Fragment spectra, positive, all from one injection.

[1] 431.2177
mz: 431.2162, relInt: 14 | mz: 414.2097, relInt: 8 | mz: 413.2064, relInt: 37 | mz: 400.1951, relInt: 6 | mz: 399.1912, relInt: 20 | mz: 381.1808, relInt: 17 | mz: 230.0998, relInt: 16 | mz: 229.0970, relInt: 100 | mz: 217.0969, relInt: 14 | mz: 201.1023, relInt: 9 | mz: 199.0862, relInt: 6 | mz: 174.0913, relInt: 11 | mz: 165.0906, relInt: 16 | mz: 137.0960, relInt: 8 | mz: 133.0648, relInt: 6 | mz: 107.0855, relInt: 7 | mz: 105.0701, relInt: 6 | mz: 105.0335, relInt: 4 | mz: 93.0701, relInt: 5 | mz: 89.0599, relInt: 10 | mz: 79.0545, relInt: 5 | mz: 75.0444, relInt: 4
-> Ion C23H31N2O6+, likely [M+H]+ of C23H30N2O6; structure open. (p = 0.99). Eluted at 26.3 min.
Peaks: 75.0444 C3H7O2+; 79.0545 C6H7+; 93.0701 C7H9+; 105.0335 C7H5O+; 105.0701 C8H9+; 107.0855 C8H11+; 133.0648 C9H9O+; 137.0960 C9H13O+; 165.0906 C10H13O2+; 174.0913 C11H12NO+; 199.0862 C12H11N2O+; 201.1023 C12H13N2O+; 217.0969 C12H13N2O2+; 229.0970 C13H13N2O2+; 381.1808 C22H25N2O4+ (CH6O2 lost); 399.1912 C22H27N2O5+ (CH4O lost); 413.2064 C23H29N2O5+ (H2O lost); 431.2162 precursor

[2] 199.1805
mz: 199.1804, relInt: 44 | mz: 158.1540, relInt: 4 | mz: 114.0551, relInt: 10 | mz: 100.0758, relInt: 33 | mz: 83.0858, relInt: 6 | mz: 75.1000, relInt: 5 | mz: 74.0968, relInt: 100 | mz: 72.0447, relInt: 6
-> Ion C11H23N2O+, likely [M+H]+ of C11H22N2O; structure open. Likely class: Organic carbonic acids and derivatives. (p = 0.95). Eluted at 26.3 min.
Structure candidates for C11H22N2O [M+H]+, most likely first: 0.20 3-cyclohexyl-1,1-diethylurea, CCN(CC)C(=O)NC1CCCCC1; 0.80 none of these
Peaks: 72.0447 C3H6NO+; 74.0968 C4H12N+; 83.0858 C6H11+; 100.0758 C5H10NO+ (C6H13N lost); 158.1540 C9H20NO+ (C2H3N lost); 199.1804 precursor

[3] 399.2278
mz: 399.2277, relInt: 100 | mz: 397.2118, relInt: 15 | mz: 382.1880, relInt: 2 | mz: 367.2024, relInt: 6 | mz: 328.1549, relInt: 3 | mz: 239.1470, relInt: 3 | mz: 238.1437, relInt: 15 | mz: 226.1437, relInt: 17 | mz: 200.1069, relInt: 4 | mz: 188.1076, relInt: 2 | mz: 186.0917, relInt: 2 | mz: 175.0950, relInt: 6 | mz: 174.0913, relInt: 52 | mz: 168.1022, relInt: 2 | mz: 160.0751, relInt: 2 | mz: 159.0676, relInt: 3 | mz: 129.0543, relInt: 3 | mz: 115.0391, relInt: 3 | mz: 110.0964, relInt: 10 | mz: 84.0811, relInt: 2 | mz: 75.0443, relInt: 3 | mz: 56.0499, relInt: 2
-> Level 3: C23H30N2O4 | [M+H]+ | Mitragynine or isomer | CCC1CN2CCc3c([nH]c4cccc(OC)c34)C2CC1C(=COC)C(=O)OC. (Alkaloids and derivatives > Corynanthean-type alkaloids). Eluted at 26.3 min.
Peaks: 75.0443 C3H7O2+; 110.0964 C7H12N+; 129.0543 C6H9O3+; 160.0751 C10H10NO+; 168.1022 C9H14NO2+; 174.0913 C11H12NO+; 186.0917 C12H12NO+; 188.1076 C12H14NO+; 200.1069 C13H14NO+; 226.1437 C12H20NO3+; 238.1437 C13H20NO3+; 328.1549 C19H22NO4+ (C4H9N lost); 367.2024 C22H27N2O3+ (CH4O lost); 399.2277 precursor

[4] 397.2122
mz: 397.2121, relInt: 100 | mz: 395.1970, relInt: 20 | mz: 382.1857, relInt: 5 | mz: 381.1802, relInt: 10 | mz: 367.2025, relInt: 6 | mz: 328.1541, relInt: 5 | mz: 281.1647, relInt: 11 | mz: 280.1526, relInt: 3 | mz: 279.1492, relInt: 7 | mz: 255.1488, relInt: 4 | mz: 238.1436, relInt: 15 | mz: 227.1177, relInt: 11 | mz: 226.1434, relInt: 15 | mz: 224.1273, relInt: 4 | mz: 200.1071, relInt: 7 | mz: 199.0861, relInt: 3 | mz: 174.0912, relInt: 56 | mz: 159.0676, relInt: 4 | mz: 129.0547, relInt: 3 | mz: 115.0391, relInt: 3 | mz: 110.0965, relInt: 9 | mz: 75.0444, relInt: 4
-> Ion C23H29N2O4+, likely [M+H]+ of C23H28N2O4; structure open. (p = 0.95). Eluted at 26.3 min.
Structure candidates for C23H28N2O4 [M+H]+, most likely first: 0.46 Paynantheine, C=CC1CN2CCc3c([nH]c4cccc(OC)c34)C2CC1C(=COC)C(=O)OC; 0.54 none of these
Peaks: 75.0444 C3H7O2+; 110.0965 C7H12N+; 115.0391 C5H7O3+; 129.0547 C6H9O3+; 174.0912 C11H12NO+; 199.0861 C12H11N2O+; 200.1071 C13H14NO+; 224.1273 C12H18NO3+; 226.1434 C12H20NO3+; 227.1177 C14H15N2O+; 238.1436 C13H20NO3+; 255.1488 C16H19N2O+; 279.1492 C18H19N2O+; 281.1647 C18H21N2O+; 328.1541 C19H22NO4+ (C4H7N lost); 367.2025 C22H27N2O3+ (CH2O lost); 381.1802 C22H25N2O4+ (CH4 lost); 397.2121 precursor

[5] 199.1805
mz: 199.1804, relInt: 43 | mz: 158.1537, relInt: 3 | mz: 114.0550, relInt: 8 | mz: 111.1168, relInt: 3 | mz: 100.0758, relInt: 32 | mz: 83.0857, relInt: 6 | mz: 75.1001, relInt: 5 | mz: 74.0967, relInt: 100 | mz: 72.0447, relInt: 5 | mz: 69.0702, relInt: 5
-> Ion C11H23N2O+, likely [M+H]+ of C11H22N2O; structure open. Likely class: Organic carbonic acids and derivatives. (p = 0.95). Eluted at 26.3 min.
Structure candidates for C11H22N2O [M+H]+, most likely first: 0.20 3-cyclohexyl-1,1-diethylurea, CCN(CC)C(=O)NC1CCCCC1; 0.80 none of these
Peaks: 69.0702 C5H9+; 72.0447 C3H6NO+; 74.0967 C4H12N+; 83.0857 C6H11+; 100.0758 C5H10NO+ (C6H13N lost); 199.1804 precursor

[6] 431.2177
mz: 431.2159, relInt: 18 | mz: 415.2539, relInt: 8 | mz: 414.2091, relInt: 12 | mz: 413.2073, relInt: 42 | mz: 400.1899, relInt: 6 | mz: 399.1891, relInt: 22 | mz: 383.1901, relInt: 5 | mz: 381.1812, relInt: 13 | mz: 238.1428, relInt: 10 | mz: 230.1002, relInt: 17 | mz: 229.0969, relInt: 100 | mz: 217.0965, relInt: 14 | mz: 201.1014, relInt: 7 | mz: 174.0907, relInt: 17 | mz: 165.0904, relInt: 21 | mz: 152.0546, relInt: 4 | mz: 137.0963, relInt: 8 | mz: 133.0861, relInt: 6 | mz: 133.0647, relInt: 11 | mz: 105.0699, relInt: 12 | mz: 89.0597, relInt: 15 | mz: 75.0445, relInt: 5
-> Ion C23H31N2O6+, likely [M+H]+ of C23H30N2O6; structure open. (p = 0.99). Eluted at 26.3 min.
Peaks: 75.0445 C3H7O2+; 105.0699 C8H9+; 133.0647 C9H9O+; 137.0963 C9H13O+; 152.0546 C4H10NO5+; 165.0904 C10H13O2+; 174.0907 C11H12NO+; 201.1014 C12H13N2O+; 217.0965 C12H13N2O2+; 229.0969 C13H13N2O2+; 238.1428 C13H20NO3+; 381.1812 C22H25N2O4+ (CH6O2 lost); 413.2073 C23H29N2O5+ (H2O lost); 431.2159 precursor

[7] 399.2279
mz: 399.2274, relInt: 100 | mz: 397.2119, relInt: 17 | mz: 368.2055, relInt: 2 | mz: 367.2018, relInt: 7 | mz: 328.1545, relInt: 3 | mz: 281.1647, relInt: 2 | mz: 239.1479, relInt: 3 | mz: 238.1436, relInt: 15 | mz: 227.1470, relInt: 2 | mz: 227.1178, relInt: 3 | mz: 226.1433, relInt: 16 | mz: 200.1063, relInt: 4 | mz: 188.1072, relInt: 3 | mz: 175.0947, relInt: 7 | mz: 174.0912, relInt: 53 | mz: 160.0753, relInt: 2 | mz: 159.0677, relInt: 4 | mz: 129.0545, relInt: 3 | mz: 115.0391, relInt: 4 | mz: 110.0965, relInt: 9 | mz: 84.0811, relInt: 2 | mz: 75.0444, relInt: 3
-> Level 3: C23H30N2O4 | [M+H]+ | Mitragynine or isomer | CCC1CN2CCc3c([nH]c4cccc(OC)c34)C2CC1C(=COC)C(=O)OC. Compound class: Alkaloids and derivatives / Corynanthean-type alkaloids. Eluted at 26.4 min.
Peaks: 75.0444 C3H7O2+; 110.0965 C7H12N+; 129.0545 C6H9O3+; 160.0753 C10H10NO+; 174.0912 C11H12NO+; 188.1072 C12H14NO+; 200.1063 C13H14NO+; 226.1433 C12H20NO3+; 238.1436 C13H20NO3+; 328.1545 C19H22NO4+ (C4H9N lost); 367.2018 C22H27N2O3+ (CH4O lost); 399.2274 precursor

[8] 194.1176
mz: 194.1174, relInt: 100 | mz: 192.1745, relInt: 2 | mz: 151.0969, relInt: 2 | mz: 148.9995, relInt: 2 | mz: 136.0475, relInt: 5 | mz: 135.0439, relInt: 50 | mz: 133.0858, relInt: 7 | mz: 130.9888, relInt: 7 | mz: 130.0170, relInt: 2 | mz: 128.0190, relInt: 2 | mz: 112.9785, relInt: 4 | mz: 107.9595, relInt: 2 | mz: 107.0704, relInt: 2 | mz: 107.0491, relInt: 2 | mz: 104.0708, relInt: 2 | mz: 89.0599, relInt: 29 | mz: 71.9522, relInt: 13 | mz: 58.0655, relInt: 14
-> Composition C11H16NO2+; not identified further. (p = 0.99). Eluted at 26.4 min.
Structure candidates, most likely first: 0.22 (3-carboxyphenyl)methyl-trimethylazanium, C[N+](C)(C)Cc1cccc(C(=O)O)c1 as [M]+; 0.17 (4-carboxyphenyl)methyl-trimethylazanium, C[N+](C)(C)Cc1ccc(C(=O)O)cc1 as [M]+; 0.11 1,3-Benzodioxolylbutanamine, CCC(N)Cc1ccc2c(c1)OCO2 as [M+H]+; 0.03 C[N+](C)(C)CC(=O)c1ccc(O)cc1 as [M]+ (in silico); 0.47 none of these
Peaks: 58.0655 C3H8N+; 107.0491 C7H7O+ (C4H9NO lost); 135.0439 C8H7O2+ (C3H9N lost); 194.1174 precursor

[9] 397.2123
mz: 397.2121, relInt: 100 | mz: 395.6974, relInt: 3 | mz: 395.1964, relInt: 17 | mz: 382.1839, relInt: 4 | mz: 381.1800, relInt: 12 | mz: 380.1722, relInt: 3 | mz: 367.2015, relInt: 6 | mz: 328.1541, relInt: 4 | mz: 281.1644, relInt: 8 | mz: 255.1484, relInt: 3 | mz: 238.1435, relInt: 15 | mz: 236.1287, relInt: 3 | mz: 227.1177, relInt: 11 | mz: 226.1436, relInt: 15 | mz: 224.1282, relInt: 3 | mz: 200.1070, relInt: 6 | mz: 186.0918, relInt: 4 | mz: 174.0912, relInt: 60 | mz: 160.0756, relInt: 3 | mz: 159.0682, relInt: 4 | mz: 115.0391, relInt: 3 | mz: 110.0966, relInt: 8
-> Ion C23H29N2O4+, likely [M+H]+ of C23H28N2O4; structure open. (p = 0.96). Eluted at 26.4 min.
Structure candidates for C23H28N2O4 [M+H]+, most likely first: 0.46 Paynantheine, C=CC1CN2CCc3c([nH]c4cccc(OC)c34)C2CC1C(=COC)C(=O)OC; 0.54 none of these
Peaks: 110.0966 C7H12N+; 115.0391 C5H7O3+; 160.0756 C10H10NO+; 174.0912 C11H12NO+; 186.0918 C12H12NO+; 200.1070 C13H14NO+; 224.1282 C12H18NO3+; 226.1436 C12H20NO3+; 227.1177 C14H15N2O+; 236.1287 C13H18NO3+; 238.1435 C13H20NO3+; 255.1484 C16H19N2O+; 281.1644 C18H21N2O+; 328.1541 C19H22NO4+ (C4H7N lost); 367.2015 C22H27N2O3+ (CH2O lost); 381.1800 C22H25N2O4+ (CH4 lost); 397.2121 precursor

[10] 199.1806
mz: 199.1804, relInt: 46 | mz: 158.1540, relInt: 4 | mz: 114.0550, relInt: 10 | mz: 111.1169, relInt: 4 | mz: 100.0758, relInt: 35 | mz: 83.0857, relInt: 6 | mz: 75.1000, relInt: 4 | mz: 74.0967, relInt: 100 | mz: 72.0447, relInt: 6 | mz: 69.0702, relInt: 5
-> Ion C11H23N2O+, likely [M+H]+ of C11H22N2O; structure open. Likely class: Organic carbonic acids and derivatives. (p = 0.95). Eluted at 26.4 min.
Structure candidates for C11H22N2O [M+H]+, most likely first: 0.20 3-cyclohexyl-1,1-diethylurea, CCN(CC)C(=O)NC1CCCCC1; 0.80 none of these
Peaks: 69.0702 C5H9+; 72.0447 C3H6NO+; 74.0967 C4H12N+; 83.0857 C6H11+; 100.0758 C5H10NO+ (C6H13N lost); 199.1804 precursor

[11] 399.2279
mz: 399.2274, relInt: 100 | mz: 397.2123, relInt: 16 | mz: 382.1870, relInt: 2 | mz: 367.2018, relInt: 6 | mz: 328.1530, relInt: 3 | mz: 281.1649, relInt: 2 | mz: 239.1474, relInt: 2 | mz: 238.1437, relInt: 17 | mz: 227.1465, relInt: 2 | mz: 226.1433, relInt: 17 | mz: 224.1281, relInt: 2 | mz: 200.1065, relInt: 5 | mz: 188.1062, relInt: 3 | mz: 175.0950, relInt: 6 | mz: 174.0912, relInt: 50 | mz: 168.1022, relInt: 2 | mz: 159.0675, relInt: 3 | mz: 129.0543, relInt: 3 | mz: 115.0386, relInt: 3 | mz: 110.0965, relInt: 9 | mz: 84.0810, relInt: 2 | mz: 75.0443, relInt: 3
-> [M+H]+ of C23H30N2O4. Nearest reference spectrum Mitragynine, C(C)C1CN2CCc3c([nH]c4cccc(OC)c34)C2CC1C(=COC)C(=O)OC; the fit is partial, so an isomer is as likely. Class: Alkaloids and derivatives > Corynanthean-type alkaloids. Eluted at 26.4 min.
Peaks: 75.0443 C3H7O2+; 110.0965 C7H12N+; 129.0543 C6H9O3+; 168.1022 C9H14NO2+; 174.0912 C11H12NO+; 188.1062 C12H14NO+; 200.1065 C13H14NO+; 224.1281 C12H18NO3+; 226.1433 C12H20NO3+; 238.1437 C13H20NO3+; 367.2018 C22H27N2O3+ (CH4O lost); 399.2274 precursor

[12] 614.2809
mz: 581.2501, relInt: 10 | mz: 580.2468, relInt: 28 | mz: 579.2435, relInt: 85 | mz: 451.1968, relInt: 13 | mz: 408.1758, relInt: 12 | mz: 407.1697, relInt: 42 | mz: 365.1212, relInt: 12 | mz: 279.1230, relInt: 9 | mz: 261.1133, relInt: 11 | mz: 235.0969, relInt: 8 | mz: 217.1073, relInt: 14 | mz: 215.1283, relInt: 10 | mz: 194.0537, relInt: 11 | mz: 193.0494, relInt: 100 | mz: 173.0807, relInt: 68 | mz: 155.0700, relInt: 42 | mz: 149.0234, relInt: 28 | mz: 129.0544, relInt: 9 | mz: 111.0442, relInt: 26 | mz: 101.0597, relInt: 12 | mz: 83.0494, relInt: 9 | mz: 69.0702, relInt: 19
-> Ion C29H44NO13+, likely [M+NH4]+ of C29H40O13; structure open. (p = 0.97). Eluted at 26.4 min.
Peaks: 69.0702 C5H9+; 83.0494 C5H7O+; 101.0597 C5H9O2+; 111.0442 C6H7O2+; 129.0544 C6H9O3+; 149.0234 C8H5O3+; 155.0700 C8H11O3+; 173.0807 C8H13O4+; 193.0494 C10H9O4+; 215.1283 C11H19O4+; 217.1073 C10H17O5+; 235.0969 C13H15O4+; 261.1133 C15H17O4+; 279.1230 C15H19O5+; 365.1212 C18H21O8+; 407.1697 C21H27O8+; 451.1968 C23H31O9+; 579.2435 C29H39O12+ (H2O + NH3 lost)

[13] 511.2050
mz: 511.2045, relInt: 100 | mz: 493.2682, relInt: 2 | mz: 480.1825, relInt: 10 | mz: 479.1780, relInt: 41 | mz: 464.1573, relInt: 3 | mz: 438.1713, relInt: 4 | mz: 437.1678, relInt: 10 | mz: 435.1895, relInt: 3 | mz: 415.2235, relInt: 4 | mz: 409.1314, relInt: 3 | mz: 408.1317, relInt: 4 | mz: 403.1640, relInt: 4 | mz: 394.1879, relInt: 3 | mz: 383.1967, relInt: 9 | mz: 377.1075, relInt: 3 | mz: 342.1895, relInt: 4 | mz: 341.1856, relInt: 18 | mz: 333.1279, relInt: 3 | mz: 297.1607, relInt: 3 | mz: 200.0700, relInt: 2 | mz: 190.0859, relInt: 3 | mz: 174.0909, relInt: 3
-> Unassigned. Eluted at 26.5 min.

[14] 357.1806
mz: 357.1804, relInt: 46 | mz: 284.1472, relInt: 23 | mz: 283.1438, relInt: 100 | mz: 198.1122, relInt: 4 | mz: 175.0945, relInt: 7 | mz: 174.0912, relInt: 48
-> Ion C20H25N2O4+, likely [M+H]+ of C20H24N2O4; structure open. Likely class: Indoles and derivatives. (p = 0.92). Eluted at 26.5 min.
Peaks: 174.0912 C11H12NO+; 283.1438 C17H19N2O2+ (C3H6O2 lost); 357.1804 precursor

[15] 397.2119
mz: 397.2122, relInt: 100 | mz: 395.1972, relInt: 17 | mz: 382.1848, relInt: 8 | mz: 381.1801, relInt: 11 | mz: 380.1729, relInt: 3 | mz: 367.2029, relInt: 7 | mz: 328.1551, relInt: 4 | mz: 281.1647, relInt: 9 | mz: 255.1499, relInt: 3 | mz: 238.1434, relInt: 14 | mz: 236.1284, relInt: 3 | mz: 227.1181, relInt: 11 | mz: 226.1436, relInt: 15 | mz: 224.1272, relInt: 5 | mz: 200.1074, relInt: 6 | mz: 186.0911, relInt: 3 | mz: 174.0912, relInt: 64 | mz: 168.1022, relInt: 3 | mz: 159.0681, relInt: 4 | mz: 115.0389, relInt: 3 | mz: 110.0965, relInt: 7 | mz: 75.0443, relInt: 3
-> Ion C23H29N2O4+, likely [M+H]+ of C23H28N2O4; structure open. (p = 0.96). Eluted at 26.5 min.
Structure candidates for C23H28N2O4 [M+H]+, most likely first: 0.46 Paynantheine, C=CC1CN2CCc3c([nH]c4cccc(OC)c34)C2CC1C(=COC)C(=O)OC; 0.54 none of these
Peaks: 75.0443 C3H7O2+; 110.0965 C7H12N+; 168.1022 C9H14NO2+; 174.0912 C11H12NO+; 186.0911 C12H12NO+; 200.1074 C13H14NO+; 224.1272 C12H18NO3+; 226.1436 C12H20NO3+; 227.1181 C14H15N2O+; 236.1284 C13H18NO3+; 238.1434 C13H20NO3+; 255.1499 C16H19N2O+; 281.1647 C18H21N2O+; 328.1551 C19H22NO4+ (C4H7N lost); 367.2029 C22H27N2O3+ (CH2O lost); 381.1801 C22H25N2O4+ (CH4 lost); 397.2122 precursor

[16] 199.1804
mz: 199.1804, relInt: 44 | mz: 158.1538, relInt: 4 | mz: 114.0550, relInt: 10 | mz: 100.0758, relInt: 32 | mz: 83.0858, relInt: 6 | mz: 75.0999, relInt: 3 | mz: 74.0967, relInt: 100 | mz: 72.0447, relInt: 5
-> Ion C11H23N2O+, likely [M+H]+ of C11H22N2O; structure open. Likely class: Organic carbonic acids and derivatives. (p = 0.95). Eluted at 26.5 min.
Structure candidates for C11H22N2O [M+H]+, most likely first: 0.20 3-cyclohexyl-1,1-diethylurea, CCN(CC)C(=O)NC1CCCCC1; 0.80 none of these
Peaks: 72.0447 C3H6NO+; 74.0967 C4H12N+; 83.0858 C6H11+; 100.0758 C5H10NO+ (C6H13N lost); 158.1538 C9H20NO+ (C2H3N lost); 199.1804 precursor

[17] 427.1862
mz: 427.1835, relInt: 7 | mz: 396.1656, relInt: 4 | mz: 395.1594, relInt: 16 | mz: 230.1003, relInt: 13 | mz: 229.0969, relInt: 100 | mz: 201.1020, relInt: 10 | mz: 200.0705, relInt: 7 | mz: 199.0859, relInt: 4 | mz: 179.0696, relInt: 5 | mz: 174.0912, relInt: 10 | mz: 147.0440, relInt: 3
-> Ion C23H27N2O6+, likely [M+H]+ of C23H26N2O6; structure open. (p = 0.96). Eluted at 26.5 min.
Peaks: 174.0912 C11H12NO+; 179.0696 C10H11O3+; 199.0859 C12H11N2O+; 200.0705 C12H10NO2+; 201.1020 C12H13N2O+; 229.0969 C13H13N2O2+; 395.1594 C22H23N2O5+ (CH4O lost); 427.1835 precursor

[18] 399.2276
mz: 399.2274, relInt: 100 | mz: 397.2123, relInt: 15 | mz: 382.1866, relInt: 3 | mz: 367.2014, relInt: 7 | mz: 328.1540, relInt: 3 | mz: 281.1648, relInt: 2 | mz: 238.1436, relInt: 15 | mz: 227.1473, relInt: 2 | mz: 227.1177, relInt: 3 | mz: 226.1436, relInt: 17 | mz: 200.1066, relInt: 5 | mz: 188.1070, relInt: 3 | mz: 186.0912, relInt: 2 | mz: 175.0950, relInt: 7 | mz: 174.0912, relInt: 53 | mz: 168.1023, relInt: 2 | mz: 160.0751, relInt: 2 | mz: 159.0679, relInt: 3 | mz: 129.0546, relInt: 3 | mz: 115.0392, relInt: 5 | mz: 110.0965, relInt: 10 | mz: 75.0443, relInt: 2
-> [M+H]+ of C23H30N2O4. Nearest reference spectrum Mitragynine, CCC1CN2CCc3c([nH]c4cccc(OC)c34)C2CC1C(=COC)C(=O)OC; the fit is partial, so an isomer is as likely. Belongs to Alkaloids and derivatives / Corynanthean-type alkaloids. Eluted at 26.5 min.
Peaks: 110.0965 C7H12N+; 129.0546 C6H9O3+; 160.0751 C10H10NO+; 168.1023 C9H14NO2+; 174.0912 C11H12NO+; 186.0912 C12H12NO+; 188.1070 C12H14NO+; 200.1066 C13H14NO+; 226.1436 C12H20NO3+; 238.1436 C13H20NO3+; 328.1540 C19H22NO4+ (C4H9N lost); 367.2014 C22H27N2O3+ (CH4O lost); 399.2274 precursor

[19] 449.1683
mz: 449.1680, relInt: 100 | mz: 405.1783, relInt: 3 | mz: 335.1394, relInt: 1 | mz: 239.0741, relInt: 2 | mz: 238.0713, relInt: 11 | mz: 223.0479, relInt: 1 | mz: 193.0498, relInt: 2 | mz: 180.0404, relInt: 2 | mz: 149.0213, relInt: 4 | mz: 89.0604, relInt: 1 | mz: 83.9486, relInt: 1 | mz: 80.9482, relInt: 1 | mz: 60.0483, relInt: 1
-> Ion C23H26N2NaO6+, likely [M+Na]+ of C23H26N2O6; structure open. This ion alone may not settle the call. (p = 0.90). Eluted at 26.5 min.
Peaks: 149.0213 C6H6NaO3+; 193.0498 C10H9O4+; 223.0479 C11H8N2NaO2+; 238.0713 C11H12NO5+; 335.1394 C20H19N2O3+; 405.1783 C22H26N2NaO4+ (CO2 lost); 449.1680 precursor

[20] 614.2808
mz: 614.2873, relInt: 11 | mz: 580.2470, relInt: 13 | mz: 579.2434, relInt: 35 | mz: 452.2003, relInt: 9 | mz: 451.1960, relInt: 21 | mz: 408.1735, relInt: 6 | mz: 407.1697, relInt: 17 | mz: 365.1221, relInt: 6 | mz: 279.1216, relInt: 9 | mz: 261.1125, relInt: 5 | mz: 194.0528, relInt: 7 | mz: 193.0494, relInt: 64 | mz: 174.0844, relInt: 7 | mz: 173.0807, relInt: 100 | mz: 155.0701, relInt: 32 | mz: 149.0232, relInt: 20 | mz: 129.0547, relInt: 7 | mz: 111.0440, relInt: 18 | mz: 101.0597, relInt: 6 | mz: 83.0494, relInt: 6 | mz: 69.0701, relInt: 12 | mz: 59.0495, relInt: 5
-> Ion C29H44NO13+, likely [M+NH4]+ of C29H40O13; structure open. (p = 0.98). Eluted at 26.5 min.
Peaks: 59.0495 C3H7O+; 69.0701 C5H9+; 83.0494 C5H7O+; 101.0597 C5H9O2+; 111.0440 C6H7O2+; 129.0547 C6H9O3+; 149.0232 C8H5O3+; 155.0701 C8H11O3+; 173.0807 C8H13O4+; 193.0494 C10H9O4+; 261.1125 C15H17O4+; 279.1216 C15H19O5+; 365.1221 C18H21O8+; 407.1697 C21H27O8+; 451.1960 C23H31O9+; 579.2434 C29H39O12+ (H2O + NH3 lost); 614.2873 precursor

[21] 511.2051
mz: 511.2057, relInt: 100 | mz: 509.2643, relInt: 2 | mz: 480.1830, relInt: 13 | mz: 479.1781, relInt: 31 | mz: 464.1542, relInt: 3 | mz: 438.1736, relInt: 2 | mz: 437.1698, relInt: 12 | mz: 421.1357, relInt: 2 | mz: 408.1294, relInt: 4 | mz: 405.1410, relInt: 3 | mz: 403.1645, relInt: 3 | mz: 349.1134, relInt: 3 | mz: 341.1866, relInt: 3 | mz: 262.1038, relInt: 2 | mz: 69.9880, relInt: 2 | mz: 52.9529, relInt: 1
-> No annotation. Eluted at 26.5 min.

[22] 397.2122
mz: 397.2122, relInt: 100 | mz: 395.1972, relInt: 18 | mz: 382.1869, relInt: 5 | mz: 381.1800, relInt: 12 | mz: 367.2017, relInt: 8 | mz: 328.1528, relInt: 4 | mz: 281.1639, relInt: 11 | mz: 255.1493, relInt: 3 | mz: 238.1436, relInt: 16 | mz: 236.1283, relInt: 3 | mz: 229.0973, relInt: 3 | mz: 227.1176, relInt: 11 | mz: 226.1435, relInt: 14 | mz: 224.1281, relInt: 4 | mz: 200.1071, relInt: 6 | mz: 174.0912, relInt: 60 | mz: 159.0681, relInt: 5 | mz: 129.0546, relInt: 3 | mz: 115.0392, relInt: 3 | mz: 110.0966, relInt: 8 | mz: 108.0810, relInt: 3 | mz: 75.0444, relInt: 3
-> Ion C23H29N2O4+, likely [M+H]+ of C23H28N2O4; structure open. (p = 0.96). Eluted at 26.5 min.
Structure candidates for C23H28N2O4 [M+H]+, most likely first: 0.46 Paynantheine, C=CC1CN2CCc3c([nH]c4cccc(OC)c34)C2CC1C(=COC)C(=O)OC; 0.54 none of these
Peaks: 75.0444 C3H7O2+; 108.0810 C7H10N+; 110.0966 C7H12N+; 115.0392 C5H7O3+; 129.0546 C6H9O3+; 174.0912 C11H12NO+; 200.1071 C13H14NO+; 224.1281 C12H18NO3+; 226.1435 C12H20NO3+; 227.1176 C14H15N2O+; 229.0973 C13H13N2O2+; 236.1283 C13H18NO3+; 238.1436 C13H20NO3+; 255.1493 C16H19N2O+; 281.1639 C18H21N2O+; 328.1528 C19H22NO4+ (C4H7N lost); 367.2017 C22H27N2O3+ (CH2O lost); 381.1800 C22H25N2O4+ (CH4 lost); 397.2122 precursor

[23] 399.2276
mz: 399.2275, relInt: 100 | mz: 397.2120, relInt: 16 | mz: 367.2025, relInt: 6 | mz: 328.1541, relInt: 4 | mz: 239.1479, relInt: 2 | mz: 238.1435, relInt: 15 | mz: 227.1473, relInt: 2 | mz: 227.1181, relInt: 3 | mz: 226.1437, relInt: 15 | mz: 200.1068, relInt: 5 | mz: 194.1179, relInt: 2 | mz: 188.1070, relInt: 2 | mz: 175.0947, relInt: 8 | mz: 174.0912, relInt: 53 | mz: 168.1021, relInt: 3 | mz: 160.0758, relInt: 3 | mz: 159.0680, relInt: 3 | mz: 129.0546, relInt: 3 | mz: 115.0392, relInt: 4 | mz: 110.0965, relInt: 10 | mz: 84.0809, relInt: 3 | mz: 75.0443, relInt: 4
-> C23H30N2O4, [M+H]+: Mitragynine or an isomer (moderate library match). O(C)c1cccc2[nH]c3c(c12)CCN1CC(CC)C(C(=COC)C(=O)OC)CC31. (Corynanthean-type alkaloids). Eluted at 26.5 min.
Peaks: 84.0809 C5H10N+; 110.0965 C7H12N+; 129.0546 C6H9O3+; 160.0758 C10H10NO+; 168.1021 C9H14NO2+; 174.0912 C11H12NO+; 188.1070 C12H14NO+; 194.1179 C11H16NO2+; 200.1068 C13H14NO+; 226.1437 C12H20NO3+; 238.1435 C13H20NO3+; 328.1541 C19H22NO4+ (C4H9N lost); 367.2025 C22H27N2O3+ (CH4O lost); 399.2275 precursor

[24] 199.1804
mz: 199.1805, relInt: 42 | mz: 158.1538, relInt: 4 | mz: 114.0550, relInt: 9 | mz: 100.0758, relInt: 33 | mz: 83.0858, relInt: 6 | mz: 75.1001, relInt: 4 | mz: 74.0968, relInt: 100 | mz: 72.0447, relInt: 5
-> Ion C11H23N2O+, likely [M+H]+ of C11H22N2O; structure open. Likely class: Organic carbonic acids and derivatives. (p = 0.95). Eluted at 26.5 min.
Structure candidates for C11H22N2O [M+H]+, most likely first: 0.20 3-cyclohexyl-1,1-diethylurea, CCN(CC)C(=O)NC1CCCCC1; 0.80 none of these
Peaks: 72.0447 C3H6NO+; 74.0968 C4H12N+; 83.0858 C6H11+; 100.0758 C5H10NO+ (C6H13N lost); 199.1805 precursor

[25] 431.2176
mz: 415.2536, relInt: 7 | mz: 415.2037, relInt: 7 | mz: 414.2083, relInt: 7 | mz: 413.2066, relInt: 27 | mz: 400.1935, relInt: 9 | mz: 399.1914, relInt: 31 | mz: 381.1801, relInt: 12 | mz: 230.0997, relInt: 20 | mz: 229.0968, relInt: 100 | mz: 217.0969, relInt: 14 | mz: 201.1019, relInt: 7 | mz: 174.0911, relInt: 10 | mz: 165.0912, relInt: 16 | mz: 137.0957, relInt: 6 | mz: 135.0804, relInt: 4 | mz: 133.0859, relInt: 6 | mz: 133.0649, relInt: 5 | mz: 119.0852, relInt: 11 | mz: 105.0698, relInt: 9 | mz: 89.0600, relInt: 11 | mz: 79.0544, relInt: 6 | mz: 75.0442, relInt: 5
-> Ion C23H31N2O6+, likely [M+H]+ of C23H30N2O6; structure open. (p = 0.99). Eluted at 26.6 min.
Peaks: 75.0442 C3H7O2+; 79.0544 C6H7+; 105.0698 C8H9+; 119.0852 C9H11+; 133.0649 C9H9O+; 135.0804 C9H11O+; 137.0957 C9H13O+; 165.0912 C10H13O2+; 174.0911 C11H12NO+; 201.1019 C12H13N2O+; 217.0969 C12H13N2O2+; 229.0968 C13H13N2O2+; 381.1801 C22H25N2O4+ (CH6O2 lost); 399.1914 C22H27N2O5+ (CH4O lost); 413.2066 C23H29N2O5+ (H2O lost)

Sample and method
Organism: Mitragyna speciosa
Instrument: Q Exactive Plus
Material: leaf
Strain: red vein
Method: positive mode, Q Exactive Plus
Data set: Mitragyna speciosa alkaloid fraction from MeOH crude extract
MassIVE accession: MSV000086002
